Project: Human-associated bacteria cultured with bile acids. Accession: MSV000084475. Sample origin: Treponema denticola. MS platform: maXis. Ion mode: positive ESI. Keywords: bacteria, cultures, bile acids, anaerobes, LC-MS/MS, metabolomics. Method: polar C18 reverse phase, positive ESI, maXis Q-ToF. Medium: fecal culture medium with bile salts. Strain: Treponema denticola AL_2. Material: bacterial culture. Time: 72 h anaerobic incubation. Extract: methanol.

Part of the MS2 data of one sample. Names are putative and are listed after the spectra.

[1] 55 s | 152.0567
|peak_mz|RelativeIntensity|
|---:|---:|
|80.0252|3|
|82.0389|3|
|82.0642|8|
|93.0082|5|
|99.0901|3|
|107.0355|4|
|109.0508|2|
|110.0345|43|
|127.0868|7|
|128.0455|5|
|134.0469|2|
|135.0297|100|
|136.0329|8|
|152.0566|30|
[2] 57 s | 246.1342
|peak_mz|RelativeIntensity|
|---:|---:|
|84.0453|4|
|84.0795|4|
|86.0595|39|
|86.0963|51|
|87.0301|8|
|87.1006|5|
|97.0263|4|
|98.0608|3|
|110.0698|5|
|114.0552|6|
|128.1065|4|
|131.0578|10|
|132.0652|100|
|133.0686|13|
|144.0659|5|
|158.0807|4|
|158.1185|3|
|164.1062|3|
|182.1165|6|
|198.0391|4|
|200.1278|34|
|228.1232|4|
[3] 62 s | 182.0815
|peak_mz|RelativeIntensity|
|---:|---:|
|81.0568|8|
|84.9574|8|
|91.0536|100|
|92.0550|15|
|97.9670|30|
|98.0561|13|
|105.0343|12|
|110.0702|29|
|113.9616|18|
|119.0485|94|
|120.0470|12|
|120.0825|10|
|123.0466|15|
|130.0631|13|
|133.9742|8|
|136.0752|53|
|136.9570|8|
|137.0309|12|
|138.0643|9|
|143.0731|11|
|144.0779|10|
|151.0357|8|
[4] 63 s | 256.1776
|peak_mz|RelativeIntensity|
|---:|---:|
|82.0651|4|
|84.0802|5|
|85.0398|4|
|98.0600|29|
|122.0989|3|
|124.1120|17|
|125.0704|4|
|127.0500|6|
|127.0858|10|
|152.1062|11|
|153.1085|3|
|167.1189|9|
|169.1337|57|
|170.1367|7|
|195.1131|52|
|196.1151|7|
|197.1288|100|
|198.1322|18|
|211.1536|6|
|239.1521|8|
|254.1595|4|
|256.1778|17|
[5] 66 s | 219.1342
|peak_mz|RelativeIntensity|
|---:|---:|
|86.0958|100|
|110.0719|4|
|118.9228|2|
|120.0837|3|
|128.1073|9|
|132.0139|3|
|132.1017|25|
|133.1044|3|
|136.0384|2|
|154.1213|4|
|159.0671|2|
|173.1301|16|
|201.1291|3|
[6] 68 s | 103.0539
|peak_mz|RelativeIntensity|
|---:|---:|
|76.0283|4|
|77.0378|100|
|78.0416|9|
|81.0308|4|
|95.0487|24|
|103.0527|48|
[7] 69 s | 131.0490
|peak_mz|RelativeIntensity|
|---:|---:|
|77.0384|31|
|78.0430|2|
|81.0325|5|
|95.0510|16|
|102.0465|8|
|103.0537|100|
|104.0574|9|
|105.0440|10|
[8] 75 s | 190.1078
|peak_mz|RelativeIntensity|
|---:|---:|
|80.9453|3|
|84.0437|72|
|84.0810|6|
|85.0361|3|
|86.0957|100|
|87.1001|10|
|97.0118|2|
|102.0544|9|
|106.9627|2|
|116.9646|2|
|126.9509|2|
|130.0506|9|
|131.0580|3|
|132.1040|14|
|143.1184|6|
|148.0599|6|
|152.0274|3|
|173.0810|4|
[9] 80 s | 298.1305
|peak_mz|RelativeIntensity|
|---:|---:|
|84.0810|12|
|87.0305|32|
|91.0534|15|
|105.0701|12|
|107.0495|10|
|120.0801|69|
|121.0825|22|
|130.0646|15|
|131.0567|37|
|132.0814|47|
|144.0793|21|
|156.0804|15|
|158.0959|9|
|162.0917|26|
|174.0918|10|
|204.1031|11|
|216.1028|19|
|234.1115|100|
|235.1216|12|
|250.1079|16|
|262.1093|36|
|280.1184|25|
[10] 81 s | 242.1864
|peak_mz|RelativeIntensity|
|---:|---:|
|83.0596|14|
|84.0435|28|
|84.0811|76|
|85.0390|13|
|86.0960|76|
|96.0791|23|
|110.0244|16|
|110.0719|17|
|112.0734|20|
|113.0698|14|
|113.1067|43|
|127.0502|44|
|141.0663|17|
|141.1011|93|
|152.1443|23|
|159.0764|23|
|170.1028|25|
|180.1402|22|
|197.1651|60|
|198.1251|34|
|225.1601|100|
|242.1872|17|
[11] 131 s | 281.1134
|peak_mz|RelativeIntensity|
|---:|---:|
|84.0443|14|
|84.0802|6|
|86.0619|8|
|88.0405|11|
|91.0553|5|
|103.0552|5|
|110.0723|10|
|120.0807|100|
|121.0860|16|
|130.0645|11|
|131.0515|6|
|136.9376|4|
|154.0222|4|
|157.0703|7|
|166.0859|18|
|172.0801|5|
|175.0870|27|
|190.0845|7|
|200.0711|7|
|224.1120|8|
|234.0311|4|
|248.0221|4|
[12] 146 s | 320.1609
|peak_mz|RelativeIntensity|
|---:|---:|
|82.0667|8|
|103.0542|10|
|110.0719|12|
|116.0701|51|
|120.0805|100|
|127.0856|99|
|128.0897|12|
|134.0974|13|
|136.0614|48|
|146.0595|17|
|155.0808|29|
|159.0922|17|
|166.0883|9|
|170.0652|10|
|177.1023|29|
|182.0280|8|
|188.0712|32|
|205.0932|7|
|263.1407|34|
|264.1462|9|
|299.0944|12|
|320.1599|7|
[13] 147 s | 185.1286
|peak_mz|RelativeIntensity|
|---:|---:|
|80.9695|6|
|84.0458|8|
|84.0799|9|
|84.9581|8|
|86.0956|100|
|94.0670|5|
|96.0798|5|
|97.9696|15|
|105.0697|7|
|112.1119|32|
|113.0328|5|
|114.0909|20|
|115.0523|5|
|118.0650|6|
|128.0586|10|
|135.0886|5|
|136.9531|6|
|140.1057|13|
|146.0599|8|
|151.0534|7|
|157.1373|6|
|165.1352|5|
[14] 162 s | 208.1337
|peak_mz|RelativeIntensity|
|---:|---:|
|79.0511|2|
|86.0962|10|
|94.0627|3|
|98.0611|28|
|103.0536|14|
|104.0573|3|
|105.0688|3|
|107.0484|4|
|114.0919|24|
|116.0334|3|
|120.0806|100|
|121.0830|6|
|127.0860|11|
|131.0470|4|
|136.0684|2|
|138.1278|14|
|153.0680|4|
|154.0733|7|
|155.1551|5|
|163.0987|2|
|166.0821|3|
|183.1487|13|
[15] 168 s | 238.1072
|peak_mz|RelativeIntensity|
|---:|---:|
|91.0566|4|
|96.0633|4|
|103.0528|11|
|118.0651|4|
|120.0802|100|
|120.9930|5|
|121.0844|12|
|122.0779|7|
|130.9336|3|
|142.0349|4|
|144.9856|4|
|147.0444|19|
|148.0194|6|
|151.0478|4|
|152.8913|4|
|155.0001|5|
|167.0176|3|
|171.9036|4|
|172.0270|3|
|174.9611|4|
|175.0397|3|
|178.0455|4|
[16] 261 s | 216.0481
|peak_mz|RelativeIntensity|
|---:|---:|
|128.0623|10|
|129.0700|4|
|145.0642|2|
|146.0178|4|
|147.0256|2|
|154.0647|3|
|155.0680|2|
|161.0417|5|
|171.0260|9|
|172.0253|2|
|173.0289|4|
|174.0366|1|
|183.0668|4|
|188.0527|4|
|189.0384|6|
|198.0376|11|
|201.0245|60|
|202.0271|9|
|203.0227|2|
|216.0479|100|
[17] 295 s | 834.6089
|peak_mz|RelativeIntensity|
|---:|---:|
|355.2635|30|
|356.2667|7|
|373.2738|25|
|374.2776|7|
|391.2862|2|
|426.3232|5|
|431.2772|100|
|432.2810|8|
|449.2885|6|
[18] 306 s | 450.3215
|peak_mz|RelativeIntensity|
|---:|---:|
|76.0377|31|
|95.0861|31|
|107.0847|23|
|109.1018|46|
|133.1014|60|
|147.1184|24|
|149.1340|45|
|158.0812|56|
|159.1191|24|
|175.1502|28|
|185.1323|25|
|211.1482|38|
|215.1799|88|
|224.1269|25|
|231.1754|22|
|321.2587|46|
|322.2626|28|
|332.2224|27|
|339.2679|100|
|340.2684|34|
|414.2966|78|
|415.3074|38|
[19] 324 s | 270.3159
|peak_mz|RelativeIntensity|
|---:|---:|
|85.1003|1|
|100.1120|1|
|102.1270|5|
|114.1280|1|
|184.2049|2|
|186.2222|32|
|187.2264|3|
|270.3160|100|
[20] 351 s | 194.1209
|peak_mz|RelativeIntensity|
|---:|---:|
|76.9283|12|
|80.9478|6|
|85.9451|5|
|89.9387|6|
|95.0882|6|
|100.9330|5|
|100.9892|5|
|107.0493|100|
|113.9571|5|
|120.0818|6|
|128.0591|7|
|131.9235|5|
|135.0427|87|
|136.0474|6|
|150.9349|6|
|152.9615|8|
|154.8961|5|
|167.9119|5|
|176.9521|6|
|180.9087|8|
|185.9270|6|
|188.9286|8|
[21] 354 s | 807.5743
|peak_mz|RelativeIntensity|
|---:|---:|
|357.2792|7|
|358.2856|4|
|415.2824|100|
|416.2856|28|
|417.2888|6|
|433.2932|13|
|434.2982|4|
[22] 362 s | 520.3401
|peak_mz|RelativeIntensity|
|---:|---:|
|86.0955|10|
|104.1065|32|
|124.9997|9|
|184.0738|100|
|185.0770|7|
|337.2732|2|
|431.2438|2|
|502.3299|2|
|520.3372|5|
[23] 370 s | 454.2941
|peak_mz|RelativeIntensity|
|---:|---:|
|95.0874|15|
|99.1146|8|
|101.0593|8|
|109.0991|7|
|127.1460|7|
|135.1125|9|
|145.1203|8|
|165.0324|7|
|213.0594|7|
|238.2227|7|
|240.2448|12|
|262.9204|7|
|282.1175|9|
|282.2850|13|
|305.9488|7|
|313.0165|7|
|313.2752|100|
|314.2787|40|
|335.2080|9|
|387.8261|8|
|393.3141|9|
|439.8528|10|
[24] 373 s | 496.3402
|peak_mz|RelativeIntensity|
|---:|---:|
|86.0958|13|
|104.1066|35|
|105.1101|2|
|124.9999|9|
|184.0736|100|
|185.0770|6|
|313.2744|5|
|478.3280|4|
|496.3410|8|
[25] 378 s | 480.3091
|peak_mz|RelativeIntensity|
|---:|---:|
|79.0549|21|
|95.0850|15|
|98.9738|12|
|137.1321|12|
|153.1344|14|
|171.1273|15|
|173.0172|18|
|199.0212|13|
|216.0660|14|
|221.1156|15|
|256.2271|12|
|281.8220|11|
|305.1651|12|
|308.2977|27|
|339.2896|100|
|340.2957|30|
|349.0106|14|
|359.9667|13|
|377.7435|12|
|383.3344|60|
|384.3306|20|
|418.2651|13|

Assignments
1 (152.0567): C5H5N5O, seen as [M+H]+. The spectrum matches guanine, N=c1nc(O)c2nc[nH]c2[nH]1 (MSI level 2). Belongs to Organoheterocyclic compounds / Imidazopyrimidines.
Peak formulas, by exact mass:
  152.0566 C5H6N5O+ precursor
  135.0297 C5H3N4O+ (loss of NH3)
  110.0345 C4H4N3O+ (loss of CH2N2)
  109.0508 C4H5N4+ (loss of HNCO)
2 (246.1342): Ion formula C11H20NO5+; adduct and structure open. Likely class: Carboxylic acids and derivatives. Estimated probability 1.00.
Peak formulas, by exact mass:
  228.1232 C11H18NO4+ (loss of H2O)
  200.1278 C10H18NO3+ (loss of CH2O2)
  182.1165 C10H16NO2+ (loss of CH2O2 + H2O)
  144.0659 C6H10NO3+
  132.0652 C5H10NO3+
  114.0552 C5H8NO2+
  86.0963 C5H12N+
  86.0595 C4H8NO+
3 (182.0815): Ion formula C9H12NO3+; adduct and structure open. Likely class: Carboxylic acids and derivatives.
Peak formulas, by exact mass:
  136.0752 C8H10NO+ (loss of CH2O2)
  119.0485 C8H7O+ (loss of CH5NO2)
  91.0536 C7H7+ (loss of C2H5NO3)
Possible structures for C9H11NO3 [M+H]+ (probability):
  26% Tyrosine, NC(Cc1ccc(O)cc1)C(=O)O
  5% 3-Hydroxyphenylalanine, NC(Cc1cccc(O)c1)C(=O)O
  4% o-Tyrosine, NC(Cc1ccccc1O)C(=O)O
  65% other
4 (256.1776): C11H22N5O2+; most likely C11H21N5O2 as [M+H]+. No structure assigned. Likely class: Carboxylic acids and derivatives. Estimated probability 0.97.
Peak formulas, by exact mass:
  256.1778 C11H22N5O2+ precursor
  211.1536 C10H19N4O+ (loss of CH3NO)
  197.1288 C10H17N2O2+ (loss of CH5N3)
  195.1131 C10H15N2O2+ (loss of CH7N3)
  169.1337 C9H17N2O+ (loss of C2H5N3O)
  152.1062 C9H14NO+
  127.0858 C6H11N2O+
  127.0500 C5H7N2O2+
  125.0704 C6H9N2O+
  124.1120 C8H14N+
  98.0600 C5H8NO+
  84.0802 C5H10N+
  82.0651 C5H8N+
Possible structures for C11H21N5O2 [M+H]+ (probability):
  17% CC(C)C1NC(=O)C(CCCNC(=N)N)NC1=O (in silico)
  83% other
5 (219.1342): C9H19N2O4+; most likely C9H18N2O4 as [M+H]+. No structure assigned. Likely class: Carboxylic acids and derivatives. Estimated probability 0.94.
Peak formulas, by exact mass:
  132.1017 C6H14NO2+ (loss of C3H5NO2)
  128.1073 C7H14NO+ (loss of C2H5NO3)
  86.0958 C5H12N+
Possible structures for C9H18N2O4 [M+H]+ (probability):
  30% Serylleucine, CC(C)CC(NC(=O)C(N)CO)C(=O)O
  6% Ser-Ile, CCC(C)C(NC(=O)C(N)CO)C(=O)O
  64% other
6 (103.0539): Ion formula C8H7+; adduct and structure open. Estimated probability 0.99.
Peak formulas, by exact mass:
  77.0378 C6H5+ (loss of C2H2)
7 (131.0490): Ion formula C9H7O+; adduct and structure open.
Peak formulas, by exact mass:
  103.0537 C8H7+ (loss of CO)
  81.0325 C5H5O+ (loss of C4H2)
  77.0384 C6H5+ (loss of C3H2O)
8 (190.1078): Ion formula C8H16NO4+; adduct and structure open. Likely class: Carboxylic acids and derivatives.
Peak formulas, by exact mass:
  148.0599 C5H10NO4+ (loss of C3H6)
  130.0506 C5H8NO3+ (loss of C3H8O)
  102.0544 C4H8NO2+ (loss of C4H8O2)
  86.0957 C5H12N+
  84.0810 C5H10N+
  84.0437 C4H6NO+
9 (298.1305): C14H20NO6+; most likely C14H19NO6 as [M+H]+. No structure assigned. Likely class: Carboxylic acids and derivatives.
Peak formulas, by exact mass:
  280.1184 C14H18NO5+ (loss of H2O)
  250.1079 C13H16NO4+ (loss of CH4O2)
  234.1115 C13H16NO3+ (loss of CH2O2 + H2O)
  174.0918 C11H12NO+
  162.0917 C10H12NO+
  158.0959 C11H12N+
  156.0804 C11H10N+
  132.0814 C9H10N+
  130.0646 C9H8N+
  120.0801 C8H10N+
  107.0495 C7H7O+
  105.0701 C8H9+
  91.0534 C7H7+
  84.0810 C5H10N+
Possible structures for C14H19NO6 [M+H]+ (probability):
  11% O=C(O)C(Cc1ccccc1)NCC(=O)C(O)C(O)CO
  9% O=C(O)C(Cc1ccccc1)NCC1(O)OCC(O)C1O
  5% O=CC(NC(Cc1ccccc1)C(=O)O)C(O)C(O)CO (in silico)
  75% other
10 (242.1864): Tentative composition C12H24N3O2+. Estimated probability 0.64.
Peak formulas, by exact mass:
  242.1872 C12H24N3O2+ precursor
  225.1601 C12H21N2O2+ (loss of NH3)
  197.1651 C11H21N2O+ (loss of CH3NO)
  141.1011 C7H13N2O+
  141.0663 C6H9N2O2+
  127.0502 C5H7N2O2+
  113.1067 C6H13N2+
  113.0698 C5H9N2O+
  110.0719 C5H8N3+
  110.0244 C5H4NO2+
  86.0960 C5H12N+
  85.0390 C3H5N2O+
  84.0811 C5H10N+
  84.0435 C4H6NO+
  83.0596 C4H7N2+
Possible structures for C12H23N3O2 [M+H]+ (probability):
  7% 3-(4-aminobutyl)-6-(2-methylpropyl)piperazine-2,5-dione, CC(C)CC1NC(=O)C(CCCCN)NC1=O
  4% CC(C)CNC(=O)CN1CCC(C(N)=O)CC1
  89% other
11 (281.1134): Tentative: Asp-Phe (C13H16N2O5, [M+H]+), NC(CC(=O)O)C(=O)NC(Cc1ccccc1)C(=O)O, or a close isomer. Class: Carboxylic acids and derivatives.
Peak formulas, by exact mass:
  200.0711 C12H10NO2+ (loss of CH7NO3)
  175.0870 C10H11N2O+
  166.0859 C9H12NO2+
  130.0645 C9H8N+
  120.0807 C8H10N+
12 (320.1609): C16H22N3O4+; most likely C16H21N3O4 as [M+H]+. No structure assigned.
Peak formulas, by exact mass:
  320.1599 C16H22N3O4+ precursor
  188.0712 C11H10NO2+
  177.1023 C10H13N2O+
  159.0922 C10H11N2+
  155.0808 C7H11N2O2+
  146.0595 C9H8NO+
  127.0856 C6H11N2O+
  120.0805 C8H10N+
  116.0701 C5H10NO2+
  110.0719 C5H8N3+
  103.0542 C8H7+
Possible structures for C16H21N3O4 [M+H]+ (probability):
  11% Gly-Phe-Pro, NCC(=O)NC(Cc1ccccc1)C(=O)N1CCCC1C(=O)O
  5% Gly-Pro-Phe, NCC(=O)N1CCCC1C(=O)NC(Cc1ccccc1)C(=O)O
  84% other
13 (185.1286): Ion formula C9H17N2O2+; adduct and structure open. Likely class: Carboxylic acids and derivatives.
Peak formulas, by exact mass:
  118.0650 C8H8N+ (loss of CH9NO2)
  114.0909 C6H12NO+ (loss of C3H5NO)
  112.1119 C7H14N+ (loss of C2H3NO2)
  105.0697 C8H9+ (loss of CH8N2O2)
  96.0798 C6H10N+ (loss of C3H7NO2)
  86.0956 C5H12N+ (loss of C4H5NO2)
  84.0799 C5H10N+
Possible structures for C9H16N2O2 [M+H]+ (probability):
  7% 3-methyl-6-(2-methylpropyl)piperazine-2,5-dione, CC(C)CC1NC(=O)C(C)NC1=O
  3% 3-[(2S)-Butan-2-yl]-6-methylpiperazine-2,5-dione, CCC(C)C1NC(=O)C(C)NC1=O
  90% other
14 (208.1337): Ion formula C12H18NO2+; adduct and structure open. Likely class: Carboxylic acids and derivatives. Estimated probability 1.00.
Peak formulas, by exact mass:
  138.1278 C9H16N+ (loss of C3H2O2)
  120.0806 C8H10N+ (loss of C4H8O2)
  114.0919 C6H12NO+ (loss of C6H6O)
  107.0484 C7H7O+
  103.0536 C8H7+
  86.0962 C5H12N+
15 (238.1072): C12H16NO4+; most likely C12H15NO4 as [M+H]+. No structure assigned. Likely class: Carboxylic acids and derivatives.
Peak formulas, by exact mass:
  147.0444 C9H7O2+ (loss of C3H9NO2)
  120.0802 C8H10N+
16 (216.0481): C12H10NOS+; most likely C12H9NOS as [M+H]+. No structure assigned. Estimated probability 0.99.
Peak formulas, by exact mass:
  216.0479 C12H10NOS+ precursor
  201.0245 C11H7NOS+•
  198.0376 C12H8NS+ (loss of H2O)
  188.0527 C11H10NS+ (loss of CO)
  171.0260 C11H7S+ (loss of CH3NO)
  161.0417 C10H9S+ (loss of C2HNO)
  154.0647 C11H8N+ (loss of CH2OS)
  129.0700 C10H9+ (loss of C2HNOS)
  128.0623 C10H8+•
17 (834.6089): Ion formula C48H84NO10+; adduct and structure open. Likely class: Steroids and steroid derivatives. Estimated probability 0.97.
Peak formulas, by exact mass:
  449.2885 C26H41O6+
  431.2772 C26H39O5+
  373.2738 C24H37O3+
  355.2635 C24H35O2+
18 (450.3215): glycodeoxycholic acid, CC(CCC(=O)NCC(=O)O)C1CCC2C3CCC4CC(O)CCC4(C)C3CC(O)C12C or a close isomer (C26H43NO5, [M+H]+). Likely class: Steroids and steroid derivatives.
Peak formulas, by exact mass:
  415.3074 C26H41NO3+•
  339.2679 C24H35O+
  332.2224 C20H30NO3+
  321.2587 C24H33+
  224.1269 C12H18NO3+
  215.1799 C16H23+
  211.1482 C16H19+
  185.1323 C14H17+
  158.0812 C7H12NO3+
  133.1014 C10H13+
  109.1018 C8H13+
  107.0847 C8H11+
  95.0861 C7H11+
Possible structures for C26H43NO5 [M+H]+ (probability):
  45% glycodeoxycholic acid, CC(CCC(=O)NCC(=O)O)C1CCC2C3CCC4CC(O)CCC4(C)C3CC(O)C12C
  11% Glycoursodeoxycholic acid, CC(CCC(=O)NCC(=O)O)C1CCC2C3C(O)CC4CC(O)CCC4(C)C3CCC12C
  5% Glycohyodeoxycholic acid, CC(CCC(=O)NCC(=O)O)C1CCC2C3CC(O)C4CC(O)CCC4(C)C3CCC12C
  39% other
19 (270.3159): Ion formula C18H40N+; adduct and structure open. Likely class: Organonitrogen compounds. Estimated probability 1.00.
Peak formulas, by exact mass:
  270.3160 C18H40N+ precursor
  186.2222 C12H28N+ (loss of C6H12)
  184.2049 C12H26N+ (loss of C6H14)
  102.1270 C6H16N+
  85.1003 C6H13+
20 (194.1209): No confident match or formula.
21 (807.5743): Ion formula C48H80NaO8+; adduct and structure open. Likely class: Steroids and steroid derivatives.
Peak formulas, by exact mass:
  357.2792 C24H37O2+
22 (520.3401): [M+H]+ of LPC 18:2, C26H50NO7P (rule-based lipid annotation).
Peak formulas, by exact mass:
  520.3372 C26H51NO7P+ precursor
  184.0738 C5H15NO4P+
  124.9997 C2H6O4P+
  104.1065 C5H14NO+
  86.0955 C5H12N+
23 (454.2941): Level 3: LPE 16:0 | C21H44NO7P | [M+H]+.
Peak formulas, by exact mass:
  101.0593 C5H9O2+
24 (496.3402): LPC 16:0, C24H50NO7P, [M+H]+; lysophosphatidylcholine by its class-specific fragments.
Peak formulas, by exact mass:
  496.3410 C24H51NO7P+ precursor
  313.2744 C19H37O3+
  184.0736 C5H15NO4P+
  124.9999 C2H6O4P+
  104.1066 C5H14NO+
  86.0958 C5H12N+
25 (480.3091): Level 3: LPE 18:1 | C23H46NO7P | [M+H]+.
Peak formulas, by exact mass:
  339.2896 C21H39O3+
  256.2271 C15H30NO2+
  221.1156 C13H17O3+
  137.1321 C10H17+
  95.0850 C7H11+
  79.0549 C6H7+
